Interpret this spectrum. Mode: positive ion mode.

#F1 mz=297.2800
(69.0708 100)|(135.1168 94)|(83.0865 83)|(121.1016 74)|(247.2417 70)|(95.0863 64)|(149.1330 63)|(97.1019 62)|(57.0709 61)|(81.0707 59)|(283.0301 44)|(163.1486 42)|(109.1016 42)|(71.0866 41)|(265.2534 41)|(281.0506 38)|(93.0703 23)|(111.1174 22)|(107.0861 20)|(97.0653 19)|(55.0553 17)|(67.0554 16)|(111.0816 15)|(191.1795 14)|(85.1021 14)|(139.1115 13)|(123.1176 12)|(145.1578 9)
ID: The ion is C19H37O2+. Likely class: Fatty Acyls. (p = 1.00). Elutes at 9.4 min.
Annotated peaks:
  265.2534 C18H33O+ (loss of CH4O)
  163.1486 C12H19+
  149.1330 C11H17+
  135.1168 C10H15+
  123.1176 C9H15+
  121.1016 C9H13+
  111.1174 C8H15+
  111.0816 C7H11O+
  109.1016 C8H13+
  107.0861 C8H11+
  97.1019 C7H13+
  97.0653 C6H9O+
  95.0863 C7H11+
  93.0703 C7H9+
  85.1021 C6H13+
  83.0865 C6H11+
  81.0707 C6H9+
  71.0866 C5H11+
  69.0708 C5H9+
  67.0554 C5H7+
  57.0709 C4H9+
  55.0553 C4H7+

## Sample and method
Sample origin: Streptomyces coelicolor
Instrument: Diones UltiMate 3000
Preparation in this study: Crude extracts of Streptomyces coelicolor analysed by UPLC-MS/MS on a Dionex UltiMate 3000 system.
Study: Streptomyces data August 2019
Repository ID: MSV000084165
